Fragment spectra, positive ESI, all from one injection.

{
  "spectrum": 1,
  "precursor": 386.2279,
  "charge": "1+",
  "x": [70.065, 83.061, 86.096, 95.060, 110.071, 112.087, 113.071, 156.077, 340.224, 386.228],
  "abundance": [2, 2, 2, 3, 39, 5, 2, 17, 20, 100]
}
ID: Best ion formula, uncertain: C18H32N3O6+. Class: Carboxylic acids and derivatives. Confidence 0.89. tR 102 s.
Annotated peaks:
  70.065 C4H8N+
  83.061 C4H7N2+
  86.096 C5H12N+
  95.060 C5H7N2+
  110.071 C5H8N3+
  112.087 C5H10N3+
  156.077 C6H10N3O2+
  340.224 C17H30N3O4+ (loss of CH2O2)
  386.228 C18H32N3O6+ (precursor)

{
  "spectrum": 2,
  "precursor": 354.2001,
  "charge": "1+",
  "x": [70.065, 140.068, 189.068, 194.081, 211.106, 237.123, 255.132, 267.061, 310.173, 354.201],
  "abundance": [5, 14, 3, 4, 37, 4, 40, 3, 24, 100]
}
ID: C15H29N3NaO5+; most likely C15H29N3O5 as [M+Na]+. No structure assigned. Confidence 0.95. tR 106 s.
Annotated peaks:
  70.065 C4H8N+
  140.068 C5H11NNaO2+
  194.081 C10H12NO3+
  211.106 C8H16N2NaO3+
  237.123 C12H17N2O3+
  255.132 C10H20N2NaO4+ (loss of C5H9NO)
  310.173 C13H25N3NaO4+ (loss of C2H4O)
  354.201 C15H29N3NaO5+ (precursor)

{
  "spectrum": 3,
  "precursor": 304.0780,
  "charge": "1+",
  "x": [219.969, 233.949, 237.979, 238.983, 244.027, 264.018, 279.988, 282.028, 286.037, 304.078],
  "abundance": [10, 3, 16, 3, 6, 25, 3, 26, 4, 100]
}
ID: Not annotated. tR 107 s.

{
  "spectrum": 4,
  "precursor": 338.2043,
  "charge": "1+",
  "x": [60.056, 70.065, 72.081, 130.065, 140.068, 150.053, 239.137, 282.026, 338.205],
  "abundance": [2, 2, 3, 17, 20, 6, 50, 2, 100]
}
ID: C15H29N3NaO4+; most likely C15H29N3O4 as [M+Na]+. No structure assigned. Confidence 0.91. tR 107 s.
Annotated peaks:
  72.081 C4H10N+
  130.065 C9H8N+
  140.068 C5H11NNaO2+
  150.053 C6H9NNaO2+
  239.137 C10H20N2NaO3+ (loss of C5H9NO)
  338.205 C15H29N3NaO4+ (precursor)
Structure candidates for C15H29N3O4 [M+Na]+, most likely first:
  CC(C)C(N)C(=O)NC(C(=O)NC(C(=O)O)C(C)C)C(C)C, p=41%
  not listed, p=59%

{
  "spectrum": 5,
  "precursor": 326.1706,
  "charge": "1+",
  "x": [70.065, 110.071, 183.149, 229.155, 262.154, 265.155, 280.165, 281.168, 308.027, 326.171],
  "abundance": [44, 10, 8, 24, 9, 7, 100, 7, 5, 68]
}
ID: C15H24N3O5+; most likely C15H23N3O5 as [M+H]+. No structure assigned. Confidence 0.83. tR 109 s.
Annotated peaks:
  70.065 C4H8N+
  110.071 C5H8N3+
  183.149 C10H19N2O+
  229.155 C11H21N2O3+ (loss of C4H3NO2)
  262.154 C14H20N3O2+ (loss of CH2O2 + H2O)
  265.155 C14H21N2O3+ (loss of CH3NO2)
  280.165 C14H22N3O3+ (loss of CH2O2)
  326.171 C15H24N3O5+ (precursor)

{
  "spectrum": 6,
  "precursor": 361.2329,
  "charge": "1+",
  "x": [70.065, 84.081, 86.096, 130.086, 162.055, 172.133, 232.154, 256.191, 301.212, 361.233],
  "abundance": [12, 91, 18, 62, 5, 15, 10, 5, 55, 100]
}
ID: C17H33N2O6+; most likely C17H32N2O6 as [M+H]+. No structure assigned. Class: Carboxylic acids and derivatives. Confidence 0.94. tR 109 s.
Annotated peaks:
  70.065 C4H8N+
  84.081 C5H10N+
  86.096 C5H12N+
  130.086 C6H12NO2+
  162.055 C9H8NO2+
  172.133 C9H18NO2+
  232.154 C11H22NO4+
  256.191 C14H26NO3+
  301.212 C15H29N2O4+ (loss of C2H4O2)
  361.233 C17H33N2O6+ (precursor)

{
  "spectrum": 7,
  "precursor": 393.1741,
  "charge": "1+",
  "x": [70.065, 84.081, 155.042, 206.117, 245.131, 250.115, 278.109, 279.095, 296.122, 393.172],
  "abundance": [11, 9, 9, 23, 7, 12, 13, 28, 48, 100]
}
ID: C16H26N4NaO6+; most likely C16H26N4O6 as [M+Na]+. No structure assigned. Confidence 0.97. tR 110 s.
Annotated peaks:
  70.065 C4H8N+
  84.081 C5H10N+
  206.117 C12H16NO2+
  279.095 C11H16N2NaO5+
  296.122 C11H19N3NaO5+ (loss of C5H7NO)
  393.172 C16H26N4NaO6+ (precursor)

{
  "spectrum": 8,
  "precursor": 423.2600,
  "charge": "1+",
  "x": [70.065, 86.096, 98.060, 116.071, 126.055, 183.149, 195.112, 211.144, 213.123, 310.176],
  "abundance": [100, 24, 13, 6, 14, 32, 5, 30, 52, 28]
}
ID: C21H35N4O5+; most likely C21H34N4O5 as [M+H]+. No structure assigned. Class: Polypeptides. Confidence 0.99. tR 110 s.
Annotated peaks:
  70.065 C4H8N+
  86.096 C5H12N+
  98.060 C5H8NO+
  116.071 C5H10NO2+
  126.055 C6H8NO2+
  183.149 C10H19N2O+
  195.112 C10H15N2O2+
  211.144 C11H19N2O2+
  213.123 C10H17N2O3+
  310.176 C15H24N3O4+
Structure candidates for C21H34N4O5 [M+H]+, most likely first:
  CC(C)CC(N)C(=O)N1CCCC1C(=O)N1CCCC1C(=O)N1CCCC1C(=O)O (in silico), p=12%
  CCC(C)C(N)C(=O)N1CCCC1C(=O)N1CCCC1C(=O)N1CCCC1C(=O)O (in silico), p=9%
  not listed, p=79%

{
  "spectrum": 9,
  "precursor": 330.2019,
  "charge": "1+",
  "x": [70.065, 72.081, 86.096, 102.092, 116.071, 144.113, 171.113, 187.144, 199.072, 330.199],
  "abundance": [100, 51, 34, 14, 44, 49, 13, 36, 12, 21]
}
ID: C15H28N3O5+; most likely C15H27N3O5 as [M+H]+. No structure assigned. Class: Carboxylic acids and derivatives. Confidence 1.00. tR 111 s.
Annotated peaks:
  70.065 C4H8N+
  72.081 C4H10N+
  86.096 C5H12N+
  102.092 C5H12NO+
  116.071 C5H10NO2+
  144.113 C6H14N3O+
  171.113 C8H15N2O2+
  187.144 C9H19N2O2+
  199.072 C8H11N2O4+
  330.199 C15H28N3O5+ (precursor)

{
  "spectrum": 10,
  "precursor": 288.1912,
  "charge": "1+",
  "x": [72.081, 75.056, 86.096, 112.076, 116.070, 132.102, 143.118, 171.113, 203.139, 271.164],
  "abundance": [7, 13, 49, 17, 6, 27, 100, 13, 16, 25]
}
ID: C13H26N3O4+; most likely C13H25N3O4 as [M+H]+. No structure assigned. Class: Carboxylic acids and derivatives. Confidence 0.97. tR 112 s.
Annotated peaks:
  72.081 C4H10N+
  75.056 C2H7N2O+
  86.096 C5H12N+
  112.076 C6H10NO+
  116.070 C5H10NO2+
  132.102 C6H14NO2+
  143.118 C7H15N2O+
  171.113 C8H15N2O2+
  203.139 C9H19N2O3+ (loss of C4H7NO)
  271.164 C13H23N2O4+ (loss of NH3)

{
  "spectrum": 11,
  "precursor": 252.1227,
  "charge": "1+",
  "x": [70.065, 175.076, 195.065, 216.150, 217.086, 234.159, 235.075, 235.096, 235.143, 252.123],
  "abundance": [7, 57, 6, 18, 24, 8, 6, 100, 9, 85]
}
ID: Ion formula C13H18NO4+; adduct and structure open. Confidence 1.00. tR 113 s.
Annotated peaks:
  70.065 C4H8N+
  175.076 C11H11O2+ (loss of C2H7NO2)
  195.065 C10H11O4+ (loss of C3H7N)
  217.086 C13H13O3+ (loss of H2O + NH3)
  235.096 C13H15O4+ (loss of NH3)
  252.123 C13H18NO4+ (precursor)

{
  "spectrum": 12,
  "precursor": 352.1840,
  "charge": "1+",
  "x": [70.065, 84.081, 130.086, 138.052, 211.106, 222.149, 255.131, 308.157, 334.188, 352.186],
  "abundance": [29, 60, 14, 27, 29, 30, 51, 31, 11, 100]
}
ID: C15H27N3NaO5+; most likely C15H27N3O5 as [M+Na]+. No structure assigned. Class: Carboxylic acids and derivatives. Another ion of the same compound would help confirm this. Confidence 0.92. tR 113 s.
Annotated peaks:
  70.065 C4H8N+
  84.081 C5H10N+
  130.086 C6H12NO2+
  138.052 C5H9NNaO2+
  211.106 C8H16N2NaO3+
  222.149 C13H20NO2+
  255.131 C10H20N2NaO4+ (loss of C5H7NO)
  308.157 C13H23N3NaO4+ (loss of C2H4O)
  352.186 C15H27N3NaO5+ (precursor)

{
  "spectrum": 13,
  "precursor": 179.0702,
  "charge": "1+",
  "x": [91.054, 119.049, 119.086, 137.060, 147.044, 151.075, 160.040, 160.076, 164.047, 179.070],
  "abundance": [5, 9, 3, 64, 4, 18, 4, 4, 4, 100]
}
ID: Ion formula C10H11O3+; adduct and structure open. Confidence 1.00. tR 113 s.
Annotated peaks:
  91.054 C7H7+ (loss of C3H4O3)
  119.049 C8H7O+ (loss of C2H4O2)
  137.060 C8H9O2+ (loss of C2H2O)
  147.044 C9H7O2+ (loss of CH4O)
  151.075 C9H11O2+ (loss of CO)
  179.070 C10H11O3+ (precursor)

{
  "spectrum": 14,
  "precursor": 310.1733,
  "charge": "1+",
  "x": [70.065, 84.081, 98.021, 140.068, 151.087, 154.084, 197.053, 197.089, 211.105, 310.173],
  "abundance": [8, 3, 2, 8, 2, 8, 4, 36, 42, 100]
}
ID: C13H25N3NaO4+; most likely C13H25N3O4 as [M+Na]+. No structure assigned. Confidence 0.98. tR 114 s.
Annotated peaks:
  70.065 C4H8N+
  84.081 C5H10N+
  98.021 C2H5NNaO2+
  140.068 C5H11NNaO2+
  151.087 C8H11N2O+
  154.084 C6H13NNaO2+
  197.053 C6H10N2NaO4+
  197.089 C7H14N2NaO3+
  211.105 C8H16N2NaO3+ (loss of C5H9NO)
  310.173 C13H25N3NaO4+ (precursor)
Structure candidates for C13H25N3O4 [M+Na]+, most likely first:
  Ile-Gly-Val, CCC(C)C(N)C(=O)NCC(=O)NC(C(=O)O)C(C)C, p=15%
  not listed, p=85%

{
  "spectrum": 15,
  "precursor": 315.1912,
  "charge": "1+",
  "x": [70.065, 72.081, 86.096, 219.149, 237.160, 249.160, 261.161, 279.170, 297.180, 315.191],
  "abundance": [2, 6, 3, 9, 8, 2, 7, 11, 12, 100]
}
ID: Ion formula C15H27N2O5+; adduct and structure open. Confidence 0.97. tR 114 s.
Annotated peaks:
  70.065 C4H8N+
  72.081 C4H10N+
  86.096 C5H12N+
  219.149 C13H19N2O+ (loss of C2H8O4)
  237.160 C13H21N2O2+ (loss of C2H6O3)
  249.160 C14H21N2O2+ (loss of CH6O3)
  261.161 C15H21N2O2+ (loss of 3 H2O)
  279.170 C15H23N2O3+ (loss of 2 H2O)
  297.180 C15H25N2O4+ (loss of H2O)
  315.191 C15H27N2O5+ (precursor)

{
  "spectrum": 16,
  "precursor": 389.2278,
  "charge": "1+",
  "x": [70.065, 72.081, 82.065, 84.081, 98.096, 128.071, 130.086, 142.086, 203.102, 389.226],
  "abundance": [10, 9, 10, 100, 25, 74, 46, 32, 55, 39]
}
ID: C18H33N2O7+; most likely C18H32N2O7 as [M+H]+. No structure assigned. Class: Carboxylic acids and derivatives. Confidence 0.95. tR 114 s.
Annotated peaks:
  70.065 C4H8N+
  72.081 C4H10N+
  82.065 C5H8N+
  84.081 C5H10N+
  98.096 C6H12N+
  128.071 C6H10NO2+
  130.086 C6H12NO2+
  142.086 C7H12NO2+
  203.102 C8H15N2O4+
  389.226 C18H33N2O7+ (precursor)

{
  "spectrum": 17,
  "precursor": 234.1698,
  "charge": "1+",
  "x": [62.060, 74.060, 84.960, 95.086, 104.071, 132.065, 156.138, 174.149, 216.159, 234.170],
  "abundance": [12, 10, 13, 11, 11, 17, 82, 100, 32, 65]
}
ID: C11H24NO4+; most likely C11H23NO4 as [M+H]+. No structure assigned. Confidence 0.97. tR 115 s.
Annotated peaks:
  62.060 C2H8NO+
  74.060 C3H8NO+
  95.086 C7H11+
  104.071 C4H10NO2+
  132.065 C5H10NO3+
  156.138 C9H18NO+ (loss of C2H6O3)
  174.149 C9H20NO2+ (loss of C2H4O2)
  216.159 C11H22NO3+ (loss of H2O)
  234.170 C11H24NO4+ (precursor)
Structure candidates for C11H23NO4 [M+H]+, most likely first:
  CCCCCC(O)C(CC(=O)O)NCCO (in silico), p=10%
  not listed, p=90%

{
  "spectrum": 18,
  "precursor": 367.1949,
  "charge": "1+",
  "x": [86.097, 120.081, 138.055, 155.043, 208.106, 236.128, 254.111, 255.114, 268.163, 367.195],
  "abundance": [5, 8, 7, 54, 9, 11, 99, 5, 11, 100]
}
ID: C15H28N4NaO5+; most likely C15H28N4O5 as [M+Na]+. No structure assigned. Confidence 0.96. tR 115 s.
Annotated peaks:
  86.097 C5H12N+
  120.081 C8H10N+
  138.055 C7H8NO2+
  155.043 C4H8N2NaO3+
  208.106 C8H15N3NaO2+
  236.128 C13H18NO3+
  254.111 C9H17N3NaO4+
  268.163 C11H23N3NaO3+ (loss of C4H5NO2)
  367.195 C15H28N4NaO5+ (precursor)

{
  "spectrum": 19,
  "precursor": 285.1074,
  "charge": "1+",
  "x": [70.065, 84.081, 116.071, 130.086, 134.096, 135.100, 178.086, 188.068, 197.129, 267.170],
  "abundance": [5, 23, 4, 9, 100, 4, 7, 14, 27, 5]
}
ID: Formula only (level 4): C12H16N2O6, [M+H]+. tR 115 s.
Annotated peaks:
  70.065 C4H8N+
  84.081 C5H10N+
  130.086 C6H12NO2+
  134.096 C9H12N+
  178.086 C10H12NO2+
  197.129 C10H17N2O2+ (loss of C2O4)

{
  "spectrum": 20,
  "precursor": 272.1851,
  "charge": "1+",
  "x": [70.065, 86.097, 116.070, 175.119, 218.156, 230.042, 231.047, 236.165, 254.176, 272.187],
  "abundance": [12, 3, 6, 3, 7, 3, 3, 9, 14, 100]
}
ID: C14H26NO4+; most likely C14H25NO4 as [M+H]+. No structure assigned. Confidence 0.82. tR 116 s.
Annotated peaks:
  70.065 C4H8N+
  86.097 C5H12N+
  116.070 C5H10NO2+
  236.165 C14H22NO2+ (loss of 2 H2O)
  254.176 C14H24NO3+ (loss of H2O)
  272.187 C14H26NO4+ (precursor)

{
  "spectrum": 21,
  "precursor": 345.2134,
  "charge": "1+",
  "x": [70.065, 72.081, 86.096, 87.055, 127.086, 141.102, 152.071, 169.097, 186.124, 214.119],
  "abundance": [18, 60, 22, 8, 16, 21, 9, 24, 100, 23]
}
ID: C15H29N4O5+; most likely C15H28N4O5 as [M+H]+. No structure assigned. Confidence 0.97. tR 116 s.
Annotated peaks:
  70.065 C4H8N+
  72.081 C4H10N+
  86.096 C5H12N+
  87.055 C3H7N2O+
  127.086 C6H11N2O+
  141.102 C7H13N2O+
  152.071 C8H10NO2+
  169.097 C8H13N2O2+
  186.124 C8H16N3O2+
  214.119 C9H16N3O3+
Structure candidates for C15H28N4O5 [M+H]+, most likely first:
  Asn-Val-Ile, CCC(C)C(NC(=O)C(NC(=O)C(N)CC(N)=O)C(C)C)C(=O)O, p=11%
  Asn-Val-Leu, CC(C)CC(NC(=O)C(NC(=O)C(N)CC(N)=O)C(C)C)C(=O)O, p=5%
  not listed, p=84%

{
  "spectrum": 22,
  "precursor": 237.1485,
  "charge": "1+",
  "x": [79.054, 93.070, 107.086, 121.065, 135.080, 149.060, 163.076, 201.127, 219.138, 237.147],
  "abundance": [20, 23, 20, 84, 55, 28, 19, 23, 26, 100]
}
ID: Unknown. tR 118 s.

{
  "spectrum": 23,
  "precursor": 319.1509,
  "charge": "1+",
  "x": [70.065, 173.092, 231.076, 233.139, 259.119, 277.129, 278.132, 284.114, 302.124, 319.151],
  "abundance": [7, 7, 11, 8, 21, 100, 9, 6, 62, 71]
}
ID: Best ion formula, uncertain: C14H19N6O3+. Confidence 0.77. tR 119 s.
Annotated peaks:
  70.065 C4H8N+
  173.092 C7H13N2O3+
  231.076 C12H11N2O3+ (loss of C2H8N4)
  233.139 C12H17N4O+ (loss of C2H2N2O2)
  259.119 C13H15N4O2+ (loss of CH4N2O)
  277.129 C13H17N4O3+ (loss of CH2N2)
  284.114 C14H14N5O2+ (loss of H2O + NH3)
  302.124 C14H16N5O3+ (loss of NH3)
  319.151 C14H19N6O3+ (precursor)

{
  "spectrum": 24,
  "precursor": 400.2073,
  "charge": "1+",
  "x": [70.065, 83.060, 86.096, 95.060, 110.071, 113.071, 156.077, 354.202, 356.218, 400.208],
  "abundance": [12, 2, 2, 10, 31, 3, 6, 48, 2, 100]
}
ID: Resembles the [M+H]+ spectrum of a known compound (O=C(O)C(Cc1cnc[nH]1)NC1CCCCC1, m/z 238.1550); the precursor differs by +C6H10O5. Formula C18H29N3O7, [M+H]+. The formula is firmer than the structure. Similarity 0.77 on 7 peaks. tR 119 s.
Annotated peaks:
  83.060 C4H7N2+
  95.060 C5H7N2+
  110.071 C5H8N3+
  156.077 C6H10N3O2+
  354.202 C17H28N3O5+ (loss of CH2O2)
  356.218 C17H30N3O5+ (loss of CO2)
  400.208 C18H30N3O7+ (precursor)

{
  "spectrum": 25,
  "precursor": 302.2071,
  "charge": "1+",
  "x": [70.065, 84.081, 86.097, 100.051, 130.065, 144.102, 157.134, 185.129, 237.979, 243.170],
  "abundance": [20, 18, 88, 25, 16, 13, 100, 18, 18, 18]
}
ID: C14H28N3O4+; most likely C14H27N3O4 as [M+H]+. No structure assigned. Confidence 0.95. tR 119 s.
Annotated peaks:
  70.065 C4H8N+
  84.081 C5H10N+
  86.097 C5H12N+
  100.051 C3H6N3O+
  130.065 C9H8N+
  144.102 C7H14NO2+
  157.134 C8H17N2O+
  185.129 C9H17N2O2+
  243.170 C12H23N2O3+ (loss of C2H5NO)
Structure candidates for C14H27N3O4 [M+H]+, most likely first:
  Ala-Ile-Val, CCC(C)C(NC(=O)C(C)N)C(=O)NC(C(=O)O)C(C)C, p=10%
  Ala-Leu-Val, CC(C)CC(NC(=O)C(C)N)C(=O)NC(C(=O)O)C(C)C, p=5%
  not listed, p=85%

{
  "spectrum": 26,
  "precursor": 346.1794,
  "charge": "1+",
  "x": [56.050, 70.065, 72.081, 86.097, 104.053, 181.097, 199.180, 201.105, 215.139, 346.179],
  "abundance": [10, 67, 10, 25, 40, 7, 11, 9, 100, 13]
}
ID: C15H28N3O4S+; most likely C15H27N3O4S as [M+H]+. No structure assigned. Confidence 0.97. tR 120 s.
Annotated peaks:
  56.050 C3H6N+
  70.065 C4H8N+
  72.081 C4H10N+
  86.097 C5H12N+
  104.053 C4H10NS+
  181.097 C9H13N2O2+
  199.180 C11H23N2O+
  201.105 C9H17N2OS+
  215.139 C10H19N2O3+
  346.179 C15H28N3O4S+ (precursor)
Structure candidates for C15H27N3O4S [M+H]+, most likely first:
  Met-Pro-Val, CSCCC(N)C(=O)N1CCCC1C(=O)NC(C(=O)O)C(C)C, p=32%
  not listed, p=68%

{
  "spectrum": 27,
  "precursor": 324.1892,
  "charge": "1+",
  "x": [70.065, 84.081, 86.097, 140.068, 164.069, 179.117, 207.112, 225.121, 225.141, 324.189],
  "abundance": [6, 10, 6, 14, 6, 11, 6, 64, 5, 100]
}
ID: C14H27N3NaO4+; most likely C14H27N3O4 as [M+Na]+. No structure assigned. Confidence 0.94. tR 120 s.
Annotated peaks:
  70.065 C4H8N+
  84.081 C5H10N+
  86.097 C5H12N+
  140.068 C5H11NNaO2+
  164.069 C7H11NNaO2+
  179.117 C10H15N2O+
  225.121 C9H18N2NaO3+ (loss of C5H9NO)
  324.189 C14H27N3NaO4+ (precursor)
Structure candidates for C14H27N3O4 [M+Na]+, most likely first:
  Leu-Ala-Val, CC(C)CC(N)C(=O)NC(C)C(=O)NC(C(=O)O)C(C)C, p=8%
  Ile-Ala-Val, CCC(C)C(N)C(=O)NC(C)C(=O)NC(C(=O)O)C(C)C, p=7%
  Ala-Leu-Val, CC(C)CC(NC(=O)C(C)N)C(=O)NC(C(=O)O)C(C)C, p=6%
  Ala-Ile-Val, CCC(C)C(NC(=O)C(C)N)C(=O)NC(C(=O)O)C(C)C, p=5%
  not listed, p=74%

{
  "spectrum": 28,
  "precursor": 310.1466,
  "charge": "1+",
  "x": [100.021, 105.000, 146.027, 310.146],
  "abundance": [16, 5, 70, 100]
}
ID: Level 4: C16H23NO3S | [M+H]+. tR 120 s.
Annotated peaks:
  100.021 C4H6NS+
  105.000 C3H5O2S+
  146.027 C5H8NO2S+
  310.146 C16H24NO3S+ (precursor)

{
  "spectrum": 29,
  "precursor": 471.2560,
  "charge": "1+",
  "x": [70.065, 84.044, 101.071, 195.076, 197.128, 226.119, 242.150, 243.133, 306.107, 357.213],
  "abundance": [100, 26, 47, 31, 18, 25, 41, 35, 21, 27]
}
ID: C20H35N6O7+; most likely C20H34N6O7 as [M+H]+. No structure assigned. Confidence 1.00. tR 122 s.
Annotated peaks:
  70.065 C4H8N+
  84.044 C4H6NO+
  101.071 C4H9N2O+
  195.076 C9H11N2O3+
  197.128 C10H17N2O2+
  226.119 C10H16N3O3+
  242.150 C11H20N3O3+
  243.133 C11H19N2O4+
  357.213 C16H29N4O5+
Structure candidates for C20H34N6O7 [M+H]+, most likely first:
  CC(C)CC(NC(=O)C(CCC(N)=O)NC(=O)C1CCCN1C(=O)C(N)CC(N)=O)C(=O)O (in silico), p=9%
  CCC(C)C(NC(=O)C(CCC(N)=O)NC(=O)C1CCCN1C(=O)C(N)CC(N)=O)C(=O)O (in silico), p=4%
  not listed, p=87%

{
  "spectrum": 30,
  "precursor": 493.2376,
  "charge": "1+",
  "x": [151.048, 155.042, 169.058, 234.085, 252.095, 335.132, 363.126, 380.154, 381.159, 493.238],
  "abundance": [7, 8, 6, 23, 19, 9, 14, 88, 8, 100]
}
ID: C20H34N6NaO7+; most likely C20H34N6O7 as [M+Na]+. No structure assigned. Confidence 0.94. tR 122 s.
Annotated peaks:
  151.048 C5H8N2NaO2+
  155.042 C4H8N2NaO3+
  169.058 C5H10N2NaO3+
  234.085 C9H13N3NaO3+
  252.095 C9H15N3NaO4+
  363.126 C14H20N4NaO6+
  380.154 C14H23N5NaO6+
  493.238 C20H34N6NaO7+ (precursor)
Structure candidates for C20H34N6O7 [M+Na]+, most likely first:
  CCC(C)C(NC(=O)C(CCC(N)=O)NC(=O)C1CCCN1C(=O)C(N)CC(N)=O)C(=O)O (in silico), p=10%
  not listed, p=90%

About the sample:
Organism or sample type: Homo sapiens
Instrument: Q Exactive
Preparation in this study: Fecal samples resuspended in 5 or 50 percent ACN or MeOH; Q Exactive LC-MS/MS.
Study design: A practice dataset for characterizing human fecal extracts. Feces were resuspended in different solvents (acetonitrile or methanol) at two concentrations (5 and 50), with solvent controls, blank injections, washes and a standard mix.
Run details: material: feces; extract: 5% methanol
Data set: Fecal characterization test dataset
Tags: feces
Accession: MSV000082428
